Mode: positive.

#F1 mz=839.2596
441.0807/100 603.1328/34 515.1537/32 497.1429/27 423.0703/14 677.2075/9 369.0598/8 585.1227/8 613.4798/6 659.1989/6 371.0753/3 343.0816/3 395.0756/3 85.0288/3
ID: Not annotated. Elutes at 6.3 min.

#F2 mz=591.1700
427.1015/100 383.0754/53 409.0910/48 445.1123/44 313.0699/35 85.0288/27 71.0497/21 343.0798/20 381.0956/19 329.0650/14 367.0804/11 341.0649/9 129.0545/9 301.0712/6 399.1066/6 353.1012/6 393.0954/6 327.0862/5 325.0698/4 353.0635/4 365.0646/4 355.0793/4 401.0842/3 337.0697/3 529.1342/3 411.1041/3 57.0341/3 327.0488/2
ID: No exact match. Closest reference: a known compound, CC1OC(c2c(O)cc3oc(-c4ccc(O)cc4)cc(=O)c3c2O)C(OC2OC(C)C(O)C(O)C2O)C(O)C1=O ([M+H]+ 561.1603), shifted by +30.0106 (+CH2O). That gives C28H30O14 ([M+H]+). The formula is firmer than the structure. Elutes at 6.3 min.
Annotated peaks: 57.0341 = C3H5O+; 71.0497 = C4H7O+; 85.0288 = C4H5O2+; 129.0545 = C6H9O3+; 301.0712 = C16H13O6+; 325.0698 = C18H13O6+; 327.0488 = C17H11O7+; 327.0862 = C18H15O6+; 329.0650 = C17H13O7+; 337.0697 = C19H13O6+; 341.0649 = C18H13O7+; 343.0798 = C18H15O7+; 353.1012 = C20H17O6+; 365.0646 = C20H13O7+; 381.0956 = C21H17O7+; 383.0754 = C20H15O8+; 399.1066 = C21H19O8+; 409.0910 = C22H17O8+; 427.1015 = C22H19O9+; 445.1123 = C22H21O10+

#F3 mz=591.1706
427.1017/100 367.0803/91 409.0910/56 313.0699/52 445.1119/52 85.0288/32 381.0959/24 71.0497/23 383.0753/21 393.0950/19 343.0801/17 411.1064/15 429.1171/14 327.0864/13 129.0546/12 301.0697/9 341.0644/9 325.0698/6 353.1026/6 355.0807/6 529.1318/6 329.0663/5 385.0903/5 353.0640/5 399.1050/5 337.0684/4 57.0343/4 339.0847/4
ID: C28H31O14+; most likely C28H30O14 as [M+H]+. No structure assigned. Class: Flavonoids. Elutes at 6.1 min.
Annotated peaks: 57.0343 = C3H5O+; 71.0497 = C4H7O+; 85.0288 = C4H5O2+; 129.0546 = C6H9O3+; 301.0697 = C16H13O6+; 325.0698 = C18H13O6+; 327.0864 = C18H15O6+; 329.0663 = C17H13O7+; 341.0644 = C18H13O7+; 343.0801 = C18H15O7+; 353.1026 = C20H17O6+; 355.0807 = C19H15O7+; 367.0803 = C20H15O7+; 381.0959 = C21H17O7+; 383.0753 = C20H15O8+; 385.0903 = C20H17O8+; 409.0910 = C22H17O8+; 411.1064 = C22H19O8+; 427.1017 = C22H19O9+; 429.1171 = C22H21O9+; 445.1119 = C22H21O10+; 529.1318 = C26H25O12+ loss of C2H6O2

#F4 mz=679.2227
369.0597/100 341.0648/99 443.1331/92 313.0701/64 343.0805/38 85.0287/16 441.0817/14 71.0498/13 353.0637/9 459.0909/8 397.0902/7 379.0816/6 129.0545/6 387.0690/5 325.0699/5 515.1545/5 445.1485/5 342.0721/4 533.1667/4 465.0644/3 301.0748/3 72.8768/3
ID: C32H39O16+; most likely C32H38O16 as [M+H]+. No structure assigned. Elutes at 6.2 min.
Annotated peaks: 71.0498 = C4H7O+; 85.0287 = C4H5O2+; 129.0545 = C6H9O3+; 325.0699 = C18H13O6+; 341.0648 = C18H13O7+; 343.0805 = C18H15O7+; 369.0597 = C19H13O8+; 379.0816 = C21H15O7+; 397.0902 = C21H17O8+; 441.0817 = C22H17O10+; 443.1331 = C23H23O9+; 445.1485 = C23H25O9+; 459.0909 = C22H19O11+; 515.1545 = C26H27O11+

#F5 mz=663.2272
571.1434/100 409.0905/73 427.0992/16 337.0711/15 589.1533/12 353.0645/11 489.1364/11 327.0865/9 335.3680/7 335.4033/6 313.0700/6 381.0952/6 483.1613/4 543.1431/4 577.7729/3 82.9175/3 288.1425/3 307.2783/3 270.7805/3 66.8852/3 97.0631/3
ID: Unassigned. Elutes at 6.2 min.

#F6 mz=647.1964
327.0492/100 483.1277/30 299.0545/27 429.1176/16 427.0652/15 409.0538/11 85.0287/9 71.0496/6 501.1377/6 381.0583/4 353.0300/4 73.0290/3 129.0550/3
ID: Best formula C31H34O15 as [M+H]+; not identified further. Elutes at 6.2 min.
Annotated peaks: 71.0496 = C4H7O+; 85.0287 = C4H5O2+; 299.0545 = C16H11O6+; 327.0492 = C17H11O7+; 409.0538 = C21H13O9+; 427.0652 = C21H15O10+; 429.1176 = C22H21O9+; 483.1277 = C25H23O10+; 501.1377 = C25H25O11+

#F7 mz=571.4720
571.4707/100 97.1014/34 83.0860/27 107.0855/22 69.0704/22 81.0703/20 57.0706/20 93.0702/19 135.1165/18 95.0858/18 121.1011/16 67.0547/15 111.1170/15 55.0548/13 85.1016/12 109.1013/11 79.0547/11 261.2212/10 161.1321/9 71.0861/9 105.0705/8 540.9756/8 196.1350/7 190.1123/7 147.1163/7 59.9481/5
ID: Ion formula C37H63O4+; adduct and structure open. Elutes at 6.4 min.
Annotated peaks: 55.0548 = C4H7+; 57.0706 = C4H9+; 67.0547 = C5H7+; 69.0704 = C5H9+; 71.0861 = C5H11+; 79.0547 = C6H7+; 81.0703 = C6H9+; 83.0860 = C6H11+; 85.1016 = C6H13+; 93.0702 = C7H9+; 95.0858 = C7H11+; 97.1014 = C7H13+; 105.0705 = C8H9+; 107.0855 = C8H11+; 109.1013 = C8H13+; 111.1170 = C8H15+; 121.1011 = C9H13+; 135.1165 = C10H15+; 147.1163 = C11H15+; 161.1321 = C12H17+; 261.2212 = C18H29O+; 571.4707 = precursor

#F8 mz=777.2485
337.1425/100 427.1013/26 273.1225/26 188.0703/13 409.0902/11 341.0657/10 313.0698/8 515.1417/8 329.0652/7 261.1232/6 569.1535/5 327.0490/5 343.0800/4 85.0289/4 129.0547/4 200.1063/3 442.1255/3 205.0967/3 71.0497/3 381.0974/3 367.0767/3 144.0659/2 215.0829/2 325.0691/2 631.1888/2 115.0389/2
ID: Unassigned. Elutes at 6.1 min.

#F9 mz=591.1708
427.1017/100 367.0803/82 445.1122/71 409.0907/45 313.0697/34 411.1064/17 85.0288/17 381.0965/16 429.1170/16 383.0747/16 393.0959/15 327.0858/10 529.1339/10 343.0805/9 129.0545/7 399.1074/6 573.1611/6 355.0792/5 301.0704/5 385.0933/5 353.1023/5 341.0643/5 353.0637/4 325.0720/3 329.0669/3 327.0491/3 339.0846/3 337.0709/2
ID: C28H31O14+; most likely C28H30O14 as [M+H]+. No structure assigned. Elutes at 6.1 min.
Annotated peaks: 85.0288 = C4H5O2+; 129.0545 = C6H9O3+; 301.0704 = C16H13O6+; 327.0858 = C18H15O6+; 341.0643 = C18H13O7+; 343.0805 = C18H15O7+; 353.1023 = C20H17O6+; 367.0803 = C20H15O7+; 381.0965 = C21H17O7+; 383.0747 = C20H15O8+; 385.0933 = C20H17O8+; 393.0959 = C22H17O7+; 399.1074 = C21H19O8+; 409.0907 = C22H17O8+; 411.1064 = C22H19O8+; 427.1017 = C22H19O9+; 429.1170 = C22H21O9+; 445.1122 = C22H21O10+; 529.1339 = C26H25O12+ loss of C2H6O2; 573.1611 = C28H29O13+ loss of H2O

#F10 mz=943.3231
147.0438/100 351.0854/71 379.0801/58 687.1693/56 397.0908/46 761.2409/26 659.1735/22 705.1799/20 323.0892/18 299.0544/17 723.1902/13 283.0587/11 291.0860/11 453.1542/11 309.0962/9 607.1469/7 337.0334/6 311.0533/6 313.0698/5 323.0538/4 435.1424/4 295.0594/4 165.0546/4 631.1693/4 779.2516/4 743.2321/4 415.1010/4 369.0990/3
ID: Not annotated. Elutes at 6.1 min.

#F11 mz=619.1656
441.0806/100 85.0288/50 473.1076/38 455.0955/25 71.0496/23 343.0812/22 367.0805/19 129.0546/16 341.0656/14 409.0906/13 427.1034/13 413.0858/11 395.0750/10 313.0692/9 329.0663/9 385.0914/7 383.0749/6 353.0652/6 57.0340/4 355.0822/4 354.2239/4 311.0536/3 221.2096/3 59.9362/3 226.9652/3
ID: C29H31O15+; most likely C29H30O15 as [M+H]+. No structure assigned. Elutes at 6.1 min.
Annotated peaks: 57.0340 = C3H5O+; 71.0496 = C4H7O+; 85.0288 = C4H5O2+; 129.0546 = C6H9O3+; 329.0663 = C17H13O7+; 341.0656 = C18H13O7+; 343.0812 = C18H15O7+; 353.0652 = C19H13O7+; 367.0805 = C20H15O7+; 383.0749 = C20H15O8+; 385.0914 = C20H17O8+; 395.0750 = C21H15O8+; 409.0906 = C22H17O8+; 413.0858 = C21H17O9+; 427.1034 = C22H19O9+; 441.0806 = C22H17O10+; 455.0955 = C23H19O10+; 473.1076 = C23H21O11+

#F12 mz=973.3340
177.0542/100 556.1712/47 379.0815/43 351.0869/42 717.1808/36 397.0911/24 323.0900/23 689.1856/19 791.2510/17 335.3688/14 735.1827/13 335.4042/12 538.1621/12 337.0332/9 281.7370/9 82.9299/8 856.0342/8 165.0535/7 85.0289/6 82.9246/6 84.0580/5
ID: No annotation. Elutes at 6.2 min.

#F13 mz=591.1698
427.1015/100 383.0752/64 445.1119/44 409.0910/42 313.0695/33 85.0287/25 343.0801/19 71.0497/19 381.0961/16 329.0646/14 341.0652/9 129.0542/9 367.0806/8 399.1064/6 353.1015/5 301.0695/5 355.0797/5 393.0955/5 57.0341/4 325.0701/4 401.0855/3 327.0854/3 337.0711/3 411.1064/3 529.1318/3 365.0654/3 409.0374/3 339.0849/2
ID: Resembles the [M+H]+ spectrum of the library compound (CC1OC(c2c(O)cc3oc(-c4ccc(O)cc4)cc(=O)c3c2O)C(OC2OC(C)C(O)C(O)C2O)C(O)C1=O, m/z 561.1603); the precursor differs by +CH2O. Ion C28H31O14+, neutral C28H30O14. The link is tentative. Elutes at 6.3 min.
Annotated peaks: 57.0341 = C3H5O+; 71.0497 = C4H7O+; 85.0287 = C4H5O2+; 129.0542 = C6H9O3+; 301.0695 = C16H13O6+; 325.0701 = C18H13O6+; 327.0854 = C18H15O6+; 329.0646 = C17H13O7+; 337.0711 = C19H13O6+; 339.0849 = C19H15O6+; 341.0652 = C18H13O7+; 343.0801 = C18H15O7+; 353.1015 = C20H17O6+; 365.0654 = C20H13O7+; 381.0961 = C21H17O7+; 383.0752 = C20H15O8+; 399.1064 = C21H19O8+; 401.0855 = C20H17O9+; 409.0910 = C22H17O8+; 427.1015 = C22H19O9+; 445.1119 = C22H21O10+

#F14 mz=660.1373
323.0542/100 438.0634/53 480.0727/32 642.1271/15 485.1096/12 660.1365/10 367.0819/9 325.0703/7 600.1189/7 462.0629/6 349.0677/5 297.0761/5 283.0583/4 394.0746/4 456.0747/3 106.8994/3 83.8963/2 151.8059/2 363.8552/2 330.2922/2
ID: Formula only (level 4): ion C24H29F3NO17+; adduct uncertain. Elutes at 6.2 min.
Annotated peaks: 325.0703 = C18H13O6+; 367.0819 = C17H16FO8+; 438.0634 = C16H15F3NO10+; 600.1189 = C22H25F3NO15+ loss of C2H4O2; 642.1271 = C24H27F3NO16+ loss of H2O; 660.1365 = precursor

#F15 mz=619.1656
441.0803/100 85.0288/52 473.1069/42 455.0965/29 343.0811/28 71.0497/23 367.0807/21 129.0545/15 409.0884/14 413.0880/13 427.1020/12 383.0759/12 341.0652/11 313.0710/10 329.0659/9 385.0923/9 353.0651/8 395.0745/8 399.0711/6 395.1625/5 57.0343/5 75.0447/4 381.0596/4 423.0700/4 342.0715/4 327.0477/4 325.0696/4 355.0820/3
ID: C29H31O15+; most likely C29H30O15 as [M+H]+. No structure assigned. Class: Naphthacenes. Elutes at 6.1 min.
Annotated peaks: 57.0343 = C3H5O+; 71.0497 = C4H7O+; 75.0447 = C3H7O2+; 85.0288 = C4H5O2+; 129.0545 = C6H9O3+; 329.0659 = C17H13O7+; 341.0652 = C18H13O7+; 343.0811 = C18H15O7+; 353.0651 = C19H13O7+; 367.0807 = C20H15O7+; 381.0596 = C20H13O8+; 383.0759 = C20H15O8+; 385.0923 = C20H17O8+; 395.0745 = C21H15O8+; 395.1625 = C27H23O3+; 399.0711 = C20H15O9+; 413.0880 = C21H17O9+; 423.0700 = C22H15O9+; 427.1020 = C22H19O9+; 441.0803 = C22H17O10+; 455.0965 = C23H19O10+; 473.1069 = C23H21O11+

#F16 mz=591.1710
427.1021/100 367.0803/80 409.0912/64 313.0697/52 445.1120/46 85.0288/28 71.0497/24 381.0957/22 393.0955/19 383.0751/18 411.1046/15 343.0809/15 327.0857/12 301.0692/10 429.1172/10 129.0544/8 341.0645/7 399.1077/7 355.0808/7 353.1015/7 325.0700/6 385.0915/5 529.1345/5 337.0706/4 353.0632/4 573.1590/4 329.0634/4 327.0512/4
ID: C28H31O14+; most likely C28H30O14 as [M+H]+. No structure assigned. Elutes at 6.1 min.
Annotated peaks: 71.0497 = C4H7O+; 85.0288 = C4H5O2+; 129.0544 = C6H9O3+; 325.0700 = C18H13O6+; 327.0857 = C18H15O6+; 337.0706 = C19H13O6+; 341.0645 = C18H13O7+; 343.0809 = C18H15O7+; 353.1015 = C20H17O6+; 355.0808 = C19H15O7+; 367.0803 = C20H15O7+; 381.0957 = C21H17O7+; 383.0751 = C20H15O8+; 385.0915 = C20H17O8+; 393.0955 = C22H17O7+; 399.1077 = C21H19O8+; 409.0912 = C22H17O8+; 427.1021 = C22H19O9+; 429.1172 = C22H21O9+; 445.1120 = C22H21O10+; 529.1345 = C26H25O12+ loss of C2H6O2; 573.1590 = C28H29O13+ loss of H2O

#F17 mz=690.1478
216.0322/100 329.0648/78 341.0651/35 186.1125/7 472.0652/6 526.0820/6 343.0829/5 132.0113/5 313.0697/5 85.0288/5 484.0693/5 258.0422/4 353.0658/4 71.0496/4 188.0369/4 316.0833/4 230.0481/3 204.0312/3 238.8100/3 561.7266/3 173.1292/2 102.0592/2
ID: No confident match or formula. Elutes at 6.0 min.

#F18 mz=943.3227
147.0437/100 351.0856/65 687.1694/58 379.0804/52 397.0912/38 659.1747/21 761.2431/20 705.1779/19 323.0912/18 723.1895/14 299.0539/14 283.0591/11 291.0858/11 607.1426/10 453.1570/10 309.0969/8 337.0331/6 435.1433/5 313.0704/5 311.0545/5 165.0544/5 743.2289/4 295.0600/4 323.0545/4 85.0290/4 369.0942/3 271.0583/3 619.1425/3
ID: No annotation. Elutes at 6.1 min.

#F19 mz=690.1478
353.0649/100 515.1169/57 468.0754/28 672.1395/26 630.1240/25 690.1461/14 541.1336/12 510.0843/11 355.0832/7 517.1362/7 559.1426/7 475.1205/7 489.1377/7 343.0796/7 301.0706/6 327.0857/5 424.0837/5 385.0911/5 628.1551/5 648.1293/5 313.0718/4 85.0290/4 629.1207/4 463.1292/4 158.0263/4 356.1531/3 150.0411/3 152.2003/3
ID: Ion C39H19F3N7O3+; neutral C39H18F3N7O3, RDBE 33; structure open. Elutes at 6.2 min.
Annotated peaks: 355.0832 = C20H11N4O3+; 628.1551 = C37H19FN7O3+ loss of C2F2; 648.1293 = C38H17F3N5O3+ loss of CH2N2; 672.1395 = C39H17F3N7O2+ loss of H2O; 690.1461 = precursor

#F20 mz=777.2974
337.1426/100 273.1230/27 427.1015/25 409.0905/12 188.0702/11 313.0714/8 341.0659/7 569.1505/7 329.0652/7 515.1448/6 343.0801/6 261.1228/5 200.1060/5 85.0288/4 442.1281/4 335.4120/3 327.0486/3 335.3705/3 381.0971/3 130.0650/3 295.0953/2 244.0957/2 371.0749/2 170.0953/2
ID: Unknown. Elutes at 6.1 min.

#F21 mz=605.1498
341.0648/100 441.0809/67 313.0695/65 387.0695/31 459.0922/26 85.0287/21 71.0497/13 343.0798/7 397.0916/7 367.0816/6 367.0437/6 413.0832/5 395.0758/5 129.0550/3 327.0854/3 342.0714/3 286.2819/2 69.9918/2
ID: C28H29O15+; most likely C28H28O15 as [M+H]+. No structure assigned. Class: Flavonoids. Elutes at 6.1 min.
Annotated peaks: 71.0497 = C4H7O+; 85.0287 = C4H5O2+; 341.0648 = C18H13O7+; 343.0798 = C18H15O7+; 367.0437 = C19H11O8+; 367.0816 = C20H15O7+; 387.0695 = C19H15O9+; 395.0758 = C21H15O8+; 397.0916 = C21H17O8+; 441.0809 = C22H17O10+; 459.0922 = C22H19O11+

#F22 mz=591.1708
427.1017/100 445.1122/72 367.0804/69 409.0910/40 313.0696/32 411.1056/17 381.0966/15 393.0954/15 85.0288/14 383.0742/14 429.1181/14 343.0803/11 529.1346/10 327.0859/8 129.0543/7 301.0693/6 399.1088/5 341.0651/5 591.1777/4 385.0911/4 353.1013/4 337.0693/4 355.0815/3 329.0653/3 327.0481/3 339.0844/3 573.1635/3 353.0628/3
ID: C28H31O14+; most likely C28H30O14 as [M+H]+. No structure assigned. Class: Flavonoids. Elutes at 6.1 min.
Annotated peaks: 85.0288 = C4H5O2+; 129.0543 = C6H9O3+; 327.0859 = C18H15O6+; 341.0651 = C18H13O7+; 343.0803 = C18H15O7+; 367.0804 = C20H15O7+; 381.0966 = C21H17O7+; 385.0911 = C20H17O8+; 393.0954 = C22H17O7+; 399.1088 = C21H19O8+; 409.0910 = C22H17O8+; 427.1017 = C22H19O9+; 429.1181 = C22H21O9+; 445.1122 = C22H21O10+; 529.1346 = C26H25O12+ loss of C2H6O2; 591.1777 = precursor

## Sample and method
Organism: Senna alexandrina
MS platform: Orbitrap Fusion
Setting: botanical garden, adult live plants
Material: leaf
Dataset: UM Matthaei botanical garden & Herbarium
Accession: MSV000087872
